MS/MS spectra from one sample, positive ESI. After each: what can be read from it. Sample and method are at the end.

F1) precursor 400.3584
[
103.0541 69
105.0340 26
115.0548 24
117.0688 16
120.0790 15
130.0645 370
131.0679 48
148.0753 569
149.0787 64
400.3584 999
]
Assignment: Best formula C27H45NO as [M+H]+; not identified further. Elutes at 609 s.

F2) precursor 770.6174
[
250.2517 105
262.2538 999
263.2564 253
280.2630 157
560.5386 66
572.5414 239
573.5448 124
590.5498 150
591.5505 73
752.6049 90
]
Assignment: Lipid HexCer 38:2;O3 (C44H83NO9, [M+H]+); chains and positions are not fixed. Confidence 0.99. Elutes at 662 s.

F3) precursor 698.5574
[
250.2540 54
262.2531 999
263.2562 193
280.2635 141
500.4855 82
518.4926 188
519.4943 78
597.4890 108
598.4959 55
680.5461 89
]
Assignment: C40H76NO8+; most likely C40H75NO8 as [M+H]+. No structure assigned. Confidence 0.99. Elutes at 608 s.

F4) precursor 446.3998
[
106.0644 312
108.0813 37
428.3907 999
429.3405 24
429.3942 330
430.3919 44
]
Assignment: C29H52NO2+; most likely C29H51NO2 as [M+H]+. No structure assigned. Confidence 0.79. Elutes at 636 s.

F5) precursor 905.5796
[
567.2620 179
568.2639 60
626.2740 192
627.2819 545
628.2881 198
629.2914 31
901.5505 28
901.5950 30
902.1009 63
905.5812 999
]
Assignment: No confident match or formula. Elutes at 672 s.

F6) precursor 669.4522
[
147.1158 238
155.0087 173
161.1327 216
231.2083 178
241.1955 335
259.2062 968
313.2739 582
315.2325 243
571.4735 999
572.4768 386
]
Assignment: C37H66O8P+; most likely C37H65O8P as [M+H]+. No structure assigned. Class: Glycerophospholipids. Confidence 0.98. Elutes at 604 s.

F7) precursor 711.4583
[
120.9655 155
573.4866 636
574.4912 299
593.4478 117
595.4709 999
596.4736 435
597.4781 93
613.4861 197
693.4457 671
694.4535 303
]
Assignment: No confident match or formula. Elutes at 634 s.

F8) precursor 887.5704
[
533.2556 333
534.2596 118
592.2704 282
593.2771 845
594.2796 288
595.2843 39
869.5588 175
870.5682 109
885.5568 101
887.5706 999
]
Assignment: C55H75N4O6+; most likely C55H74N4O6 as [M+H]+. No structure assigned. Class: Tetrapyrroles and derivatives. Confidence 0.98. Elutes at 699 s.

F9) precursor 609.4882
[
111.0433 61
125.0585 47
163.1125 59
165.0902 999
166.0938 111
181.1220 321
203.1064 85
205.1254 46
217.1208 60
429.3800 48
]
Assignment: The ion is C40H65O4+. Confidence 0.92. Elutes at 663 s.

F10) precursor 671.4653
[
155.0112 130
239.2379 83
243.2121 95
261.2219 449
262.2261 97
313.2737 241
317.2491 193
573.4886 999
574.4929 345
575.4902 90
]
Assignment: C37H68O8P+; most likely C37H67O8P as [M+H]+. No structure assigned. Confidence 0.96. Elutes at 632 s.

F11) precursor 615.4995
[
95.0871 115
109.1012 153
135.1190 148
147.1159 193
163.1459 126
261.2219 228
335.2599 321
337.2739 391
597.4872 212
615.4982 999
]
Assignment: Ion formula probably C39H67O5+. Elutes at 595 s.

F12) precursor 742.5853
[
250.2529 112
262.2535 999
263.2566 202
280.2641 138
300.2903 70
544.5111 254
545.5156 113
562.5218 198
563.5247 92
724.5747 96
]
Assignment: C42H80NO9+; most likely C42H79NO9 as [M+H]+. No structure assigned. Confidence 1.00. Elutes at 627 s.

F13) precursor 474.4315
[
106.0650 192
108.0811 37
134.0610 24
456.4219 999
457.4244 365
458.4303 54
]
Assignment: C31H56NO2+; most likely C31H55NO2 as [M+H]+. No structure assigned. Confidence 0.89. Elutes at 666 s.

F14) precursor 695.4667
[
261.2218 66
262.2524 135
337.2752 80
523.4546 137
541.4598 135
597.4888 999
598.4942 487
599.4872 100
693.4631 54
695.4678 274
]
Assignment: C39H68O8P+; most likely C39H67O8P as [M+H]+. No structure assigned. Class: Glycerophospholipids. Confidence 0.92. Elutes at 601 s.

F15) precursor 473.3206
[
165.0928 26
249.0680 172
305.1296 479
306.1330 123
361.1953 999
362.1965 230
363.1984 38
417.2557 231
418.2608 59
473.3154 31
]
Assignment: C29H46O3P+; most likely C29H45O3P as [M+H]+. No structure assigned. Confidence 0.94. Elutes at 587 s.
Structure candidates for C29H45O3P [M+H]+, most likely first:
- CC(C)(C)c1ccc(OP(C)(=O)Oc2ccc(C(C)(C)C)cc2C(C)(C)C)c(C(C)(C)C)c1 0.25
- bis(2,4-ditert-butylphenyl) methyl phosphite, COP(Oc1ccc(C(C)(C)C)cc1C(C)(C)C)Oc1ccc(C(C)(C)C)cc1C(C)(C)C 0.14
- Cc1cc(C(C)(C)C)c(OP(O)Oc2ccc(C(C)(C)C)cc2C(C)(C)C)c(C(C)(C)C)c1 0.11
- none of these 0.50

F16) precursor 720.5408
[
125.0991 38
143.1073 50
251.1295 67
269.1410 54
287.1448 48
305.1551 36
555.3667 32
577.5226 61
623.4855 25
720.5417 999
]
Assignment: Lipid HexCer 34:2;O2 (C40H75NO8, [M+Na]+); chains and positions are not fixed. Another ion of the same compound would help confirm this. Confidence 0.91. Elutes at 611 s.

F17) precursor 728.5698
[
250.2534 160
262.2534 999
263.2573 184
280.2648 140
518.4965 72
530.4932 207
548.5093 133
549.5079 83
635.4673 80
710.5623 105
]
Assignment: C41H78NO9+; most likely C41H77NO9 as [M+H]+. No structure assigned. Confidence 0.98. Elutes at 612 s.

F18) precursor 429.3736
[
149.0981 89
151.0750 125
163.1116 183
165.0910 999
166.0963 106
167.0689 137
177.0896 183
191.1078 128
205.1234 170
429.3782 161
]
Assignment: The ion is C29H49O2+. Class: Prenol lipids. Confidence 0.99. Elutes at 642 s.
Structure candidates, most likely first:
- Cc1c(C)c2c(c(C)c1O)C=CC(C)(CCCC(C)CCCC(C)CCCC(C)C)O2 as [M+H]+ 0.12
- Tocopherylquinone, CC1=C(C)C(=O)C(CCC(C)(O)CCCC(C)CCCC(C)CCCC(C)C)=C(C)C1=O as [M+H-H2O]+ 0.09
- Cc1c(C)c2c(c(C)c1O)CCC(C)(CCCC(C)CCCC(C)CCCC(C)(C)O)O2 as [M+H-H2O]+ 0.04
- 13-hydroxy-alpha-tocopherol, Cc1c(C)c2c(c(C)c1O)CCC(C)(CCCC(C)CCCC(C)CCCC(C)CO)O2 as [M+H-H2O]+ 0.03
- none of these 0.72

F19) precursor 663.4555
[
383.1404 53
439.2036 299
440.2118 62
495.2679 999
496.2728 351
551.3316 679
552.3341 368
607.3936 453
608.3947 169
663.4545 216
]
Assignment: Tris(2,4-di-tert-butylphenyl)phosphate, C42H63O4P, [M+H]+, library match (level 2). SMILES CC(C)(C)c1ccc(OP(=O)(Oc2ccc(C(C)(C)C)cc2C(C)(C)C)Oc2ccc(C(C)(C)C)cc2C(C)(C)C)c(C(C)(C)C)c1. Elutes at 708 s.

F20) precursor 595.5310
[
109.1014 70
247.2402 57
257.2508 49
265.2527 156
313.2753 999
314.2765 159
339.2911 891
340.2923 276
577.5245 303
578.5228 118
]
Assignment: Ion formula probably C37H71O5+. Elutes at 660 s.

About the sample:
Source given for the study: food fermentation metagenome
Acquired on: maXis
Preparation in this study: Standard ethanol extraction of foods; C18 reversed-phase UHPLC on Bruker maXis Impact QTOF, positive polarity data-dependent MS/MS.
Extract: ethanol
Method: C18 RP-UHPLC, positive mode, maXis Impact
Title: GFOP - Food - Plate6 chocolate tea egg
Accession: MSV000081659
